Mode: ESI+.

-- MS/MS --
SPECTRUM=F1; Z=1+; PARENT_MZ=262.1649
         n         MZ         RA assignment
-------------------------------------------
         1   177.0911        100 C11H13O2+ (loss of CH11NO3)
         2   117.0546         57  C5H9O3+
         3   227.1278         47 C12H19O4+ (loss of H2O + NH3)
         4   209.1173         44 C12H17O3+ (loss of 2 H2O + NH3)
         5   149.0962         35 C10H13O+
         6   195.1016         34 C11H15O3+ (loss of CH9NO2)
         7   213.1122         30 C11H17O4+ (loss of CH7NO)
         8    99.0441         23  C5H7O2+
         9   131.0703         19 C6H11O3+
        10   202.1229         15
        11   245.1387         14 C12H21O5+ (loss of NH3)
        12   163.0753         11 C10H11O2+ (loss of C2H13NO3)
        13   213.0755         11
        14   181.0859          8 C10H13O3+ (loss of C2H11NO2)
Result: Ion C12H24NO5+, likely [M+NH4]+ of C12H20O5; structure open. Eluted at 12.8 min.

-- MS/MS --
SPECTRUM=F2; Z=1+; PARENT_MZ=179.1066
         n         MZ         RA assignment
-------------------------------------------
         1   179.1067        100 C11H15O2+ precursor
         2   133.1012         22 C10H13+ (loss of CH2O2)
         3   161.0961         18 C11H13O+ (loss of H2O)
         4   107.0855         10 C8H11+ (loss of C3H4O2)
         5   119.0856          7 C9H11+ (loss of C2H4O2)
         6   105.0699          5 C8H9+ (loss of C3H6O2)
         7   137.0598          4 C8H9O2+ (loss of C3H6)
         8    93.0699          4 C7H9+ (loss of C4H6O2)
         9   137.0962          4 C9H13O+ (loss of C2H2O)
        10   151.1118          3 C10H15O+ (loss of CO)
        11   151.0751          3 C9H11O2+ (loss of C2H4)
        12   133.0648          3 C9H9O+ (loss of C2H6O)
        13   161.0598          3
        14   121.0648          3 C8H9O+ (loss of C3H6O)
Result: Composition C11H15O2+; not identified further. May be an in-source fragment. Eluted at 12.5 min.

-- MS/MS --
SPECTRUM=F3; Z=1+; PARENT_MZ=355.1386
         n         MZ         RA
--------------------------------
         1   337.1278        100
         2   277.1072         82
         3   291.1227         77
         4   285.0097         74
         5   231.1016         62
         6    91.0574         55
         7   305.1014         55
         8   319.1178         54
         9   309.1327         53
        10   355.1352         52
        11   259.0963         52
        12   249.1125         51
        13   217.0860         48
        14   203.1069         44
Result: No annotation. Eluted at 12.8 min.

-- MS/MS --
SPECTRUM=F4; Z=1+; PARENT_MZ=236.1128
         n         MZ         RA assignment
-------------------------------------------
         1   159.0653        100 C7H11O4+ (loss of C2H7NO2)
         2   115.0390         54  C5H7O3+
         3   176.0707         15
         4   204.0656         14
         5   204.1384         10
         6   218.0805          8
         7    87.0441          7  C4H7O2+
         8   187.0600          7 C8H11O5+ (loss of CH7NO)
         9   208.0958          6
        10   218.1169          6
        11   204.1017          5
        12   219.1746          5
        13   190.0861          5
        14   176.1071          5
Result: Composition C9H18NO6+; not identified further. Eluted at 12.6 min.
Chance of each structure for C9H14O6 [M+NH4]+: triacetin, CC(=O)OCC(COC(C)=O)OC(C)=O 18%; other 82%

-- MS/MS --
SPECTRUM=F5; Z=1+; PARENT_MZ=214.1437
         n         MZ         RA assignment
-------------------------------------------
         1   197.1172        100 C11H17O3+ (loss of NH3)
         2   182.1176         32 C10H16NO2+ (loss of CH4O)
         3   179.1066         17 C11H15O2+ (loss of H2O + NH3)
         4   164.1070         12 C10H14NO+ (loss of CH6O2)
         5   135.1168          8 C10H15+ (loss of CH5NO3)
Result: Composition C11H20NO3+; not identified further. Eluted at 12.5 min.

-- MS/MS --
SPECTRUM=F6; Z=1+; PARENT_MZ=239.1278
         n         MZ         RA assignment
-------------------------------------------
         1   221.1173        100 C13H17O3+ (loss of H2O)
         2   193.1224         84 C12H17O2+ (loss of CH2O2)
         3   239.1280         78 C13H19O4+ precursor
         4   111.0441         65  C6H7O2+
         5   175.1118         65 C12H15O+ (loss of CH2O2 + H2O)
         6   203.1067         42 C13H15O2+ (loss of 2 H2O)
         7   113.0597         39  C6H9O2+
         8   111.0805         37  C7H11O+
         9   179.1067         33 C11H15O2+ (loss of C2H4O2)
        10   179.0703         33 C10H11O3+ (loss of C3H8O)
        11   151.1119         32 C10H15O+ (loss of C3H4O3)
        12   151.0754         30 C9H11O2+ (loss of C4H8O2)
        13   193.0861         28 C11H13O3+ (loss of C2H6O)
        14   161.0961         24 C11H13O+ (loss of C2H6O3)
Result: Composition C13H19O4+; not identified further. Eluted at 12.7 min.

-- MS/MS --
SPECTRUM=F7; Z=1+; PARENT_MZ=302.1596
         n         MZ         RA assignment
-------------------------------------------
         1   235.0965        100 C13H15O4+ (loss of CH9NO2)
         2   253.1072         91 C13H17O5+ (loss of CH7NO)
         3   193.0861         26 C11H13O3+
         4   207.1019         25 C12H15O3+ (loss of C2H9NO3)
         5   189.0912         19 C12H13O2+
         6   285.1334         19 C14H21O6+ (loss of NH3)
         7   267.1225         19 C14H19O5+ (loss of H2O + NH3)
         8   225.1123         17 C12H17O4+ (loss of C2H7NO2)
         9   175.0753         13 C11H11O2+
        10   217.0859          9 C13H13O3+ (loss of CH11NO3)
        11   270.0974          8
        12   274.1057          8
        13   111.0442          6  C6H7O2+
        14   249.1124          5 C14H17O4+ (loss of 2 H2O + NH3)
Result: Ion C14H24NO6+, likely [M+NH4]+ of C14H20O6; structure open. Eluted at 12.7 min.

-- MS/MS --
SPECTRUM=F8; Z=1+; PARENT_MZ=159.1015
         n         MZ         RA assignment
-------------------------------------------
         1    81.0699        100 C6H9+ (loss of C2H6O3)
         2    99.0805         76 C6H11O+ (loss of C2H4O2)
         3   127.0754         50 C7H11O2+ (loss of CH4O)
         4   109.0648         25 C7H9O+ (loss of CH6O2)
         5   145.0860          8 C7H13O3+ (loss of CH2)
Result: Ion C8H15O3+, likely [M+H]+ of C8H14O3; structure open. Eluted at 12.8 min.

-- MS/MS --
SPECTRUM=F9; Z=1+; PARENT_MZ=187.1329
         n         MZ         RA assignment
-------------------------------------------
         1   109.0649        100 C7H9O+ (loss of C3H10O2)
         2   141.0911         92 C8H13O2+ (loss of C2H6O)
         3   137.0598         82
         4   169.0860         79
         5    81.0699         49    C6H9+
         6   127.0754         43 C7H11O2+ (loss of C3H8O)
         7    85.0648         38   C5H9O+
         8   155.0703         34
         9   133.1013         33 C10H13+ (loss of 3 H2O)
        10   109.1012         28 C8H13+ (loss of C2H6O3)
        11   113.0597         25 C6H9O2+ (loss of C4H10O)
        12   151.1118         24 C10H15O+ (loss of 2 H2O)
        13    99.0805         23 C6H11O+ (loss of C4H8O2)
        14   169.1224         16 C10H17O2+ (loss of H2O)
Result: Ion C10H19O3+, likely [M+H]+ of C10H18O3; structure open. Eluted at 12.8 min.

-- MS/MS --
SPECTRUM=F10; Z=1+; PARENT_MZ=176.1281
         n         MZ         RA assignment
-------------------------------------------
         1    81.0699        100 C6H9+ (loss of C2H9NO3)
         2   127.0754         69 C7H11O2+ (loss of CH7NO)
         3   145.0860         55 C7H13O3+ (loss of CH5N)
         4   109.0648         53 C7H9O+ (loss of CH9NO2)
         5   159.1016         20 C8H15O3+ (loss of NH3)
         6    99.0805         12 C6H11O+ (loss of C2H7NO2)
Result: Ion C8H18NO3+, likely [M+NH4]+ of C8H14O3; structure open. Eluted at 12.5 min.

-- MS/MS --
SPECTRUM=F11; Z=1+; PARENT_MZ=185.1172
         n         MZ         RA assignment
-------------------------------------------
         1   149.0962        100 C10H13O+ (loss of 2 H2O)
         2   167.1067         94 C10H15O2+ (loss of H2O)
         3   107.0855         50 C8H11+ (loss of C2H6O3)
         4   121.1012         45 C9H13+ (loss of CH2O2 + H2O)
         5   125.0962         40 C8H13O+ (loss of C2H4O2)
         6   125.0598         33 C7H9O2+ (loss of C3H8O)
         7   139.1118         33 C9H15O+ (loss of CH2O2)
         8   153.0547         28
         9   185.1168         20 C10H17O3+ precursor
        10   109.0648         20 C7H9O+ (loss of C3H8O2)
        11   111.0440         19 C6H7O2+ (loss of C4H10O)
        12    97.0649         14 C6H9O+ (loss of C4H8O2)
        13    93.0699         14 C7H9+ (loss of C3H8O3)
        14    79.0542         13    C6H7+
Result: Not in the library, but it fragments like Loliolide (CC1(C)CC(O)CC2(C)OC(=O)C=C12) offset by -12.0000 = -C. Ion C10H17O3+, neutral C10H16O3. The formula is firmer than the structure. Eluted at 12.6 min.

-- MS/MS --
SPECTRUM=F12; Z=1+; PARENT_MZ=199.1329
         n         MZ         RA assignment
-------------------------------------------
         1   139.0754        100 C8H11O2+ (loss of C3H8O)
         2   167.0703         63
         3   111.1169         48 C8H15+ (loss of C3H4O3)
         4    69.0700         46    C5H9+
         5   121.0649         40 C8H9O+ (loss of C3H10O2)
         6   153.0911         38 C9H13O2+ (loss of C2H6O)
         7   121.1012         34 C9H13+ (loss of C2H6O3)
         8   181.1223         29 C11H17O2+ (loss of H2O)
         9   181.0859         29
        10   149.0962         29 C10H13O+ (loss of CH6O2)
        11   149.0598         28
        12    93.0700         28    C7H9+
        13   125.0598         28 C7H9O2+ (loss of C4H10O)
        14   107.0856         24 C8H11+ (loss of C3H8O3)
Result: Composition C11H19O3+; not identified further. Eluted at 12.8 min.

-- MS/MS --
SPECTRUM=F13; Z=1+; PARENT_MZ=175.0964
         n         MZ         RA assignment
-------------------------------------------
         1   143.0704        100 C7H11O3+ (loss of CH4O)
         2   111.0805         73 C7H11O+ (loss of CH2O2 + H2O)
         3    69.0700         52    C5H9+
         4   129.0910         27 C7H13O2+ (loss of CH2O2)
         5    97.0648         26 C6H9O+ (loss of C2H6O3)
         6   125.0598         22 C7H9O2+ (loss of CH6O2)
         7   175.0966         19 C8H15O4+ precursor
         8   157.0860          9 C8H13O3+ (loss of H2O)
         9    79.0543          6 C6H7+ (loss of C2H8O4)
        10    87.0804          4 C5H11O+ (loss of C3H4O3)
Result: Composition C8H15O4+; not identified further. Eluted at 12.7 min.

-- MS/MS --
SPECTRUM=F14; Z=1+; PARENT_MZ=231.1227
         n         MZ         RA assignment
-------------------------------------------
         1   111.0441        100  C6H7O2+
         2   199.0965         84 C10H15O4+ (loss of CH4O)
         3   135.0805         65 C9H11O+ (loss of C2H8O4)
         4   153.0910         55 C9H13O2+ (loss of C2H6O3)
         5   163.0754         47 C10H11O2+ (loss of CH8O3)
         6   125.0961         41  C8H13O+
         7   111.0805         38  C7H11O+
         8   171.1016         35 C9H15O3+ (loss of C2H4O2)
         9   107.0856         27   C8H11+
        10   181.0860         27 C10H13O3+ (loss of CH6O2)
        11   195.1017         23 C11H15O3+ (loss of 2 H2O)
        12   143.1067         20 C8H15O2+ (loss of C3H4O3)
        13    83.0855         19   C6H11+
        14   171.0653         17 C8H11O4+ (loss of C3H8O)
Result: Ion C11H19O5+, likely [M+H]+ of C11H18O5; structure open. Eluted at 12.6 min.

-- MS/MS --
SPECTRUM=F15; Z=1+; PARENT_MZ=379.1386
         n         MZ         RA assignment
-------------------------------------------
         1   379.1399        100 C19H23O8+ precursor
         2   361.1280         90 C19H21O7+ (loss of H2O)
         3   333.1327         68 C18H21O6+ (loss of CH2O2)
         4   315.1220         67 C18H19O5+ (loss of CH2O2 + H2O)
         5   361.1647         55
         6   273.1117         50 C16H17O4+
         7   287.1273         49 C17H19O4+ (loss of C2H4O4)
         8   301.1061         43
         9   315.1576         40
        10   343.1176         38 C19H19O6+ (loss of 2 H2O)
        11   343.1537         37
        12   255.1015         35 C16H15O3+
        13   227.1069         34 C15H15O2+
        14   319.1179         30 C17H19O6+ (loss of C2H4O2)
Result: Composition C19H23O8+; not identified further. Eluted at 12.8 min.
Chance of each structure for C19H22O8 [M+H]+: C=C(C)C1C(O)C2OC(=O)C34OC5OC(=O)CC51C23C(O)C1OCC(C)C14 6%; C=C(C)C1CC2OC(=O)C34OC5OC(=O)CC51C23C(O)C1OCC(C)C14O 4%; other 90%

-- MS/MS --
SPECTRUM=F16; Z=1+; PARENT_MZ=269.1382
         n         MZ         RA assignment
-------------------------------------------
         1   165.0912        100 C10H13O2+
         2   251.1280         43 C14H19O4+ (loss of H2O)
         3   205.1225         33 C13H17O2+ (loss of CH2O2 + H2O)
         4   191.0704         32 C11H11O3+ (loss of C3H10O2)
         5   209.0810         30 C11H13O4+ (loss of C3H8O)
         6   163.0755         28 C10H11O2+
         7   269.1380         27 C14H21O5+ precursor
         8   223.0966         24 C12H15O4+ (loss of C2H6O)
         9   123.0804         23  C8H11O+
        10   219.1017         22 C13H15O3+ (loss of CH6O2)
        11   191.1067         21 C12H15O2+ (loss of C2H6O3)
        12   237.0762         21
        13   223.1331         19 C13H19O3+ (loss of CH2O2)
        14   177.0912         18 C11H13O2+ (loss of C3H8O3)
Result: Composition C14H21O5+; not identified further. Eluted at 12.4 min.

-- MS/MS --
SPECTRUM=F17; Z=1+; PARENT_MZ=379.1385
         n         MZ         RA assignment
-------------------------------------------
         1   379.1403        100 C19H23O8+ precursor
         2   361.1287         90 C19H21O7+ (loss of H2O)
         3   333.1323         65
         4   315.1222         61 C18H19O5+ (loss of CH2O2 + H2O)
         5   287.1274         53 C17H19O4+ (loss of C2H4O4)
         6   361.1657         45
         7   343.1173         45 C19H19O6+ (loss of 2 H2O)
         8   227.1068         43 C15H15O2+
         9   301.1050         42
        10   273.1118         38 C16H17O4+
        11   255.1021         35 C16H15O3+
        12   315.1589         35
        13   319.1180         33 C17H19O6+ (loss of C2H4O2)
        14   343.1535         31
Result: Composition C19H23O8+; not identified further. Eluted at 12.5 min.

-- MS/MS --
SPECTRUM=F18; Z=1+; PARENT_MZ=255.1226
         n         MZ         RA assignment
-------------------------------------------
         1   255.1225        100 C13H19O5+ precursor
         2   177.0910         86 C11H13O2+ (loss of C2H6O3)
         3   237.1124         76 C13H17O4+ (loss of H2O)
         4   223.0966         70 C12H15O4+ (loss of CH4O)
         5   195.1017         64 C11H15O3+ (loss of C2H4O2)
         6   205.0860         51 C12H13O3+ (loss of CH6O2)
         7   135.0805         46  C9H11O+
         8   209.1174         45 C12H17O3+ (loss of CH2O2)
         9   219.1017         39 C13H15O3+ (loss of 2 H2O)
        10   149.0961         39 C10H13O+
        11   191.1067         39 C12H15O2+ (loss of CH2O2 + H2O)
        12   153.0910         37 C9H13O2+
        13   181.0860         33 C10H13O3+ (loss of C3H6O2)
        14   163.0755         32 C10H11O2+ (loss of C3H8O3)
Result: Composition C13H19O5+; not identified further. Eluted at 12.7 min.

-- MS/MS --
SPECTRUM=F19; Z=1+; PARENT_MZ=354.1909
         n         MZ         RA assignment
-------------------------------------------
         1   354.1909        100 C18H28NO6+ precursor
         2   294.1700         52 C16H24NO4+ (loss of C2H4O2)
         3    88.0393         13 C3H6NO2+
         4   262.1439         12 C15H20NO3+ (loss of C3H8O3)
         5   234.1488         11 C14H20NO2+
         6    95.0856         10   C7H11+
         7   202.1226          9 C13H16NO+
         8   203.1067          7 C13H15O2+
         9   175.1118          6 C12H15O+
        10   322.1647          6 C17H24NO5+ (loss of CH4O)
        11    80.0495          5   C5H6N+
        12   166.0864          5 C9H12NO2+
        13   230.1176          5
        14   140.0706          5 C7H10NO2+
Result: Ion C18H28NO6+, likely [M+H]+ of C18H27NO6; structure open. Eluted at 12.5 min.
Chance of each structure for C18H27NO6 [M+H]+: COC(=O)CC1C(C(C)=CC=CC(C)C(=O)OC)CNC1C(=O)OC (in silico) 14%; other 86%

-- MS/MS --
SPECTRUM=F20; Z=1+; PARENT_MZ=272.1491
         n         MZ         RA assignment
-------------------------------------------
         1   240.1231        100 C12H18NO4+ (loss of CH4O)
         2   222.1126         52 C12H16NO3+ (loss of CH6O2)
         3   180.1020         32 C10H14NO2+ (loss of C3H8O3)
         4   162.0914         29 C10H12NO+
         5   240.0866         10
         6   208.0968          7 C11H14NO3+ (loss of C2H8O2)
         7   272.1483          7 C13H22NO5+ precursor
         8   180.0655          6
Result: Composition C13H22NO5+; not identified further. Eluted at 12.5 min.

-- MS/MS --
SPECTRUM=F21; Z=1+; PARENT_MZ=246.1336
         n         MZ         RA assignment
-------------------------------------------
         1   169.0860        100 C9H13O3+ (loss of C2H7NO2)
         2   109.0649         37   C7H9O+
         3   229.1073         24 C11H17O5+ (loss of NH3)
         4   211.0967         20 C11H15O4+ (loss of H2O + NH3)
         5   214.1075         19 C10H16NO4+ (loss of CH4O)
         6   151.0755         18 C9H11O2+ (loss of C2H9NO3)
         7   179.1068         16
         8   197.0810         15 C10H13O4+ (loss of CH7NO)
         9   141.0912         15 C8H13O2+
        10   133.1013         11  C10H13+
        11   196.1333         11
        12   186.1124         10 C9H16NO3+ (loss of C2H4O2)
        13   137.0597          9  C8H9O2+
        14   179.0705          9 C10H11O3+ (loss of CH9NO2)
Result: Composition C11H20NO5+; not identified further. Eluted at 12.7 min.

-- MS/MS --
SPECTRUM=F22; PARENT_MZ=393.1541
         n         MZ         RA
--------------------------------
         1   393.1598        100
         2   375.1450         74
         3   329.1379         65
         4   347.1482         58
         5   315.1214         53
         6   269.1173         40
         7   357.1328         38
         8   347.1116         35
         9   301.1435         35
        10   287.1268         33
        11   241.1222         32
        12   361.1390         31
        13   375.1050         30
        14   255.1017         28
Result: No confident match or formula. Eluted at 12.6 min.

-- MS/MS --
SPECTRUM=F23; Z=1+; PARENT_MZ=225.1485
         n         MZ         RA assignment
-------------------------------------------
         1    99.0441        100  C5H7O2+
         2   183.1380         79 C11H19O2+ (loss of C2H2O)
         3   167.1067         69 C10H15O2+ (loss of C3H6O)
         4   225.1485         63 C13H21O3+ precursor
         5   123.0804         36  C8H11O+
         6   165.0910         31 C10H13O2+ (loss of C3H8O)
         7   107.0855         30   C8H11+
         8   109.0648         27   C7H9O+
         9   165.1275         26 C11H17O+ (loss of C2H4O2)
        10   207.1016         26
        11   149.0962         25 C10H13O+ (loss of C3H8O2)
        12   179.1066         24 C11H15O2+ (loss of C2H6O)
        13   207.1381         21 C13H19O2+ (loss of H2O)
        14   123.1168         16   C9H15+
Result: Composition C13H21O3+; not identified further. Eluted at 12.7 min.

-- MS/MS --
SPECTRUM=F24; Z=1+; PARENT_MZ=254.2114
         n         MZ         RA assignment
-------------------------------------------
         1   254.2114        100 C15H28NO2+ precursor
         2   118.0862         48 C5H12NO2+
         3   186.1489         43 C10H20NO2+ (loss of C5H8)
         4   101.0597         39  C5H9O2+
         5    69.0700         27    C5H9+
         6   184.1332         10 C10H18NO2+ (loss of C5H10)
         7   130.0863          7 C6H12NO2+
         8   194.0813          5
         9   222.0757          5
        10   236.1270          4
        11   222.1127          3
        12   116.0706          2 C5H10NO2+
        13   236.0915          2
Result: Composition C15H28NO2+; not identified further. Eluted at 12.5 min.

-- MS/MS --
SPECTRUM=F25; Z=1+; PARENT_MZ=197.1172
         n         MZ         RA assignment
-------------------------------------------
         1   197.1173        100 C11H17O3+ precursor
         2   179.1067         70 C11H15O2+ (loss of H2O)
         3   135.1169         31 C10H15+ (loss of CH2O3)
         4   161.0961         16 C11H13O+ (loss of 2 H2O)
         5   107.0855         13 C8H11+ (loss of C3H6O3)
         6   133.1012         13 C10H13+ (loss of CH2O2 + H2O)
         7    93.0699          3    C7H9+
         8   137.0962          3 C9H13O+ (loss of C2H4O2)
         9   137.0598          3 C8H9O2+ (loss of C3H8O)
        10   151.1118          3 C10H15O+ (loss of CH2O2)
Result: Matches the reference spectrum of Loliolide. Formula C11H16O3, ion [M+H]+, structure CC1(C)CC(O)CC2(C)OC(=O)C=C12. Eluted at 12.5 min.

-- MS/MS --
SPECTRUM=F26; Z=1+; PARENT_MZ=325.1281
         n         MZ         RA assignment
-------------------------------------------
         1   325.1277        100 C16H21O7+ precursor
         2   307.1169         96 C16H19O6+ (loss of H2O)
         3   279.1227         79 C15H19O5+ (loss of CH2O2)
         4   247.0967         77 C14H15O4+ (loss of C2H6O3)
         5   261.1122         76 C15H17O4+ (loss of CH2O2 + H2O)
         6   219.1017         62 C13H15O3+
         7   233.1176         62 C14H17O3+ (loss of C2H4O4)
         8   201.0909         55 C13H13O2+
         9   265.1068         47 C14H17O5+ (loss of C2H4O2)
        10   289.1071         46 C16H17O5+ (loss of 2 H2O)
        11   229.0862         45 C14H13O3+ (loss of C2H8O4)
        12   275.0908         45 C15H15O5+ (loss of CH6O2)
        13   173.0963         44 C12H13O+
        14   205.0862         43 C12H13O3+
Result: Ion C16H21O7+, likely [M+H]+ of C16H20O7; structure open. Eluted at 12.7 min.

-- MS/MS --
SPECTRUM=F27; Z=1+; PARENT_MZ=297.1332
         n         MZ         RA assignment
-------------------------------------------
         1   279.1227        100 C15H19O5+ (loss of H2O)
         2   219.1019         77 C13H15O3+ (loss of C2H6O3)
         3   297.1332         68 C15H21O6+ precursor
         4   233.1173         58 C14H17O3+ (loss of CH2O2 + H2O)
         5   251.1279         56 C14H19O4+ (loss of CH2O2)
         6   191.1069         53 C12H15O2+
         7   205.0863         50 C12H13O3+ (loss of C3H8O3)
         8   247.0966         49 C14H15O4+ (loss of CH6O2)
         9   237.1123         47 C13H17O4+ (loss of C2H4O2)
        10   177.0912         46 C11H13O2+
        11   261.1122         44 C15H17O4+ (loss of 2 H2O)
        12   205.1226         44 C13H17O2+ (loss of C2H4O4)
        13   173.0963         42 C12H13O+
        14   191.0703         41 C11H11O3+
Result: Ion C15H21O6+, likely [M+H]+ of C15H20O6; structure open. Eluted at 12.8 min.

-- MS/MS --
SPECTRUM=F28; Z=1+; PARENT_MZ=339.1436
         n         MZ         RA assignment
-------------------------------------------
         1   117.0546        100  C5H9O3+
         2   321.1328         20 C17H21O6+ (loss of H2O)
         3   275.1278         19 C16H19O4+ (loss of CH2O2 + H2O)
         4   215.1067         14 C14H15O2+
         5    59.0494         14   C3H7O+
         6   303.1228         13 C17H19O5+ (loss of 2 H2O)
         7   261.1112         13
         8   247.0961         12 C14H15O4+ (loss of C3H8O3)
         9   219.1015         10 C13H15O3+
        10   321.0967         10
        11   293.1373         10
        12   233.1172         10 C14H17O3+
        13   201.0910         10 C13H13O2+
        14   293.1005         10
Result: Ion C17H23O7+, likely [M+H]+ of C17H22O7; structure open. Eluted at 12.4 min.

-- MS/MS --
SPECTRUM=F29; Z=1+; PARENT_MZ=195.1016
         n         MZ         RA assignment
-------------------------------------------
         1   195.1017        100 C11H15O3+ precursor
         2   177.0911         43 C11H13O2+ (loss of H2O)
         3   135.0805         23 C9H11O+ (loss of C2H4O2)
         4   149.0962         22 C10H13O+ (loss of CH2O2)
         5   163.0390         11
         6   107.0855         10 C8H11+ (loss of C3H4O3)
         7   121.1012         10 C9H13+ (loss of C2H2O3)
         8   153.0912          8 C9H13O2+ (loss of C2H2O)
         9   151.1118          6 C10H15O+ (loss of CO2)
        10   121.0649          6 C8H9O+ (loss of C3H6O2)
        11   163.0753          5 C10H11O2+ (loss of CH4O)
        12    89.0598          5
        13   177.1639          5
        14    93.0700          4    C7H9+
Result: Composition C11H15O3+; not identified further. Eluted at 12.8 min.

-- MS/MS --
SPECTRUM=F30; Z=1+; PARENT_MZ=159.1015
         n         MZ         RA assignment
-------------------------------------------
         1    81.0699        100 C6H9+ (loss of C2H6O3)
         2   109.0648         24 C7H9O+ (loss of CH6O2)
         3    99.0805         14 C6H11O+ (loss of C2H4O2)
         4   127.0754         12 C7H11O2+ (loss of CH4O)
         5   145.0860          8 C7H13O3+ (loss of CH2)
Result: Composition C8H15O3+; not identified further. Eluted at 12.4 min.

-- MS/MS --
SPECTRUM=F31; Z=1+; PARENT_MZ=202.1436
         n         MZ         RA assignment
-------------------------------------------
         1   167.1067        100 C10H15O2+ (loss of H2O + NH3)
         2   149.0961         57 C10H13O+ (loss of 2 H2O + NH3)
         3   185.1172         28 C10H17O3+ (loss of NH3)
         4   114.0914         22
         5   107.0855         13 C8H11+ (loss of C2H9NO3)
         6   121.1012          8 C9H13+ (loss of CH7NO3)
         7   131.0856          7 C10H11+ (loss of H9NO3)
         8   125.0961          6 C8H13O+ (loss of C2H7NO2)
Result: Composition C10H20NO3+; not identified further. Eluted at 12.4 min.

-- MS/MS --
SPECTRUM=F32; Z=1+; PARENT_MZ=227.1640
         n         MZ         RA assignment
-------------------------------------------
         1   109.1012        100   C8H13+
         2   167.0703         83
         3   209.1537         71 C13H21O2+ (loss of H2O)
         4   177.0910         66
         5   151.1117         64 C10H15O+ (loss of C3H8O2)
         6   123.0804         56  C8H11O+
         7   209.1171         55
         8   149.0961         52 C10H13O+ (loss of C3H10O2)
         9   127.1117         49  C8H15O+
        10   195.0652         49
        11   107.0855         41   C8H11+
        12   121.1012         41   C9H13+
        13   181.0859         34
        14   191.1067         33
Result: Composition C13H23O3+; not identified further. Eluted at 12.4 min.

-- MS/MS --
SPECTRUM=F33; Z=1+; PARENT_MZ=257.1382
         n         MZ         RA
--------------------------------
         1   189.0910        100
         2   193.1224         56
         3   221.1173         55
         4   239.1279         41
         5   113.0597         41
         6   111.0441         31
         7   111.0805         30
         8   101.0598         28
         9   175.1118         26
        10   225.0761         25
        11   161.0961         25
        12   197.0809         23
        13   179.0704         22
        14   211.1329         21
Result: No confident match or formula. Eluted at 12.6 min.

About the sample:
Source given for the study: environmental samples
Method: laboratory 24
Material: algae extract 15% in marine DOM
Extract: PPL solid-phase extraction
Study: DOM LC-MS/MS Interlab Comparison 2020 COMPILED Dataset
